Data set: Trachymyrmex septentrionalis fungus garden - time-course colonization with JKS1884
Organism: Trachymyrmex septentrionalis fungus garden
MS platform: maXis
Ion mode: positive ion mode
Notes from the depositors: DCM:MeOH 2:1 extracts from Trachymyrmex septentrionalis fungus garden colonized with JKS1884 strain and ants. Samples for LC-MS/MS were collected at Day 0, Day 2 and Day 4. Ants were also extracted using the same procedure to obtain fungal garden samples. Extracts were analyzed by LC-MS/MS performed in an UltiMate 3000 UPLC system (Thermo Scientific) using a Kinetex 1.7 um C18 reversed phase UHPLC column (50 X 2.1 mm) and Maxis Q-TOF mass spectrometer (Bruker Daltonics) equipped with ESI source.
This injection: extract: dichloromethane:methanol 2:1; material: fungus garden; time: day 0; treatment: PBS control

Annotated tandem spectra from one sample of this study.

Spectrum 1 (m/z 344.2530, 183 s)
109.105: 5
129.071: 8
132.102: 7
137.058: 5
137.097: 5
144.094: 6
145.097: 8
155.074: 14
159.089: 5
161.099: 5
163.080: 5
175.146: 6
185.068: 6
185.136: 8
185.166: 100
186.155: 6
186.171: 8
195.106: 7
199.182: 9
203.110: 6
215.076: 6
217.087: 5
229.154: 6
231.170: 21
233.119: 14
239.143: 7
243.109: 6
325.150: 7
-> The ion is C17H34N3O4+.
Assigned peaks: 129.071 C10H9+; 132.102 C6H14NO2+; 137.097 C9H13O+; 145.097 C6H13N2O2+ (C11H21NO2 lost); 155.074 C11H9N+•; 175.146 C8H19N2O2+ (C9H15NO2 lost); 185.166 C10H21N2O+ (C7H13NO3 lost); 199.182 C11H23N2O+ (C6H11NO3 lost); 229.154 C11H21N2O3+ (C6H13NO lost); 231.170 C11H23N2O3+ (C6H11NO lost)
Structure candidates for C17H33N3O4 [M+H]+, most likely first: Val-Ile-Ile, CCC(C)C(NC(=O)C(NC(=O)C(N)C(C)C)C(C)CC)C(=O)O, p=9%; Ile-Val-Ile, CCC(C)C(N)C(=O)NC(C(=O)NC(C(=O)O)C(C)CC)C(C)C, p=8%; Leu-Val-Leu, CC(C)CC(N)C(=O)NC(C(=O)NC(CC(C)C)C(=O)O)C(C)C, p=4%; Ile-Val-Leu, CCC(C)C(N)C(=O)NC(C(=O)NC(CC(C)C)C(=O)O)C(C)C, p=4%; Val-Ile-Leu, CCC(C)C(NC(=O)C(N)C(C)C)C(=O)NC(CC(C)C)C(=O)O, p=4%; something else, p=71%

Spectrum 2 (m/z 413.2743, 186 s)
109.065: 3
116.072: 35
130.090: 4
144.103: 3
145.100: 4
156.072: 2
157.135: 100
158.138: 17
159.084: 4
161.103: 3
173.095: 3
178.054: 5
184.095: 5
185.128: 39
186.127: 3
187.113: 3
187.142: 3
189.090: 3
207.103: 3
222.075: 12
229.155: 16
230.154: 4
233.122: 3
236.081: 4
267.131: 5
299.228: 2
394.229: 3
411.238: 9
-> C20H37N4O5+; most likely C20H36N4O5 as [M+H]+. No structure assigned. Likely class: Polypeptides.
Assigned peaks: 116.072 C5H10NO2+; 157.135 C8H17N2O+; 222.075 C9H10N4O3+•; 229.155 C11H21N2O3+ (C9H16N2O2 lost)
Structure candidates for C20H36N4O5 [M+H]+, most likely first: CCC(C)C(NC(=O)C(C)N)C(=O)NC(CC(C)C)C(=O)N1CCCC1C(=O)O (in silico), p=4%; CC(C)CC(NC(=O)C(C)N)C(=O)NC(CC(C)C)C(=O)N1CCCC1C(=O)O (in silico), p=3%; CCC(C)C(NC(=O)C(C)N)C(=O)NC(C(=O)N1CCCC1C(=O)O)C(C)CC (in silico), p=3%; CCC(C)C(NC(=O)C(CC(C)C)NC(=O)C(C)N)C(=O)N1CCCC1C(=O)O (in silico), p=3%; something else, p=87%

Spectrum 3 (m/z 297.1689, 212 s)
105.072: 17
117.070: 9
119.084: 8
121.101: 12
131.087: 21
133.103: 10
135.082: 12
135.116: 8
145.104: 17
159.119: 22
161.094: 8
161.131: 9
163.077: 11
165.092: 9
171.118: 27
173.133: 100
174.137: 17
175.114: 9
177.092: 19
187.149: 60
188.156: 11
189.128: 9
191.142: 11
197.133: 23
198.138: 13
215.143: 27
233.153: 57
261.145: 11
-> C16H25O5+; most likely C16H24O5 as [M+H]+. No structure assigned.
Assigned peaks: 117.070 C9H9+ (C7H16O5 lost); 121.101 C9H13+ (C7H12O5 lost); 131.087 C10H11+ (C6H14O5 lost); 133.103 C10H13+ (C6H12O5 lost); 135.082 C9H11O+ (C7H14O4 lost); 159.119 C12H15+ (C4H10O5 lost); 163.077 C10H11O2+ (C6H14O3 lost); 165.092 C10H13O2+ (C6H12O3 lost); 171.118 C13H15+ (C3H10O5 lost); 173.133 C13H17+ (C3H8O5 lost); 177.092 C11H13O2+ (C5H12O3 lost); 187.149 C14H19+ (C2H6O5 lost); 189.128 C13H17O+ (C3H8O4 lost); 197.133 C15H17+ (CH8O5 lost); 215.143 C15H19O+ (CH6O4 lost); 233.153 C15H21O2+ (CH2O2 + H2O lost)
Structure candidates for C16H24O5 [M+H]+, most likely first: Asperolide C, CC1(C(=O)O)CCCC2(C)C3CC(=O)OC3(CO)CCC12, p=7%; C=C1C(O)CC2C(C)(C(=O)O)CCCC2(C)C1CC(=O)O, p=4%; something else, p=89%
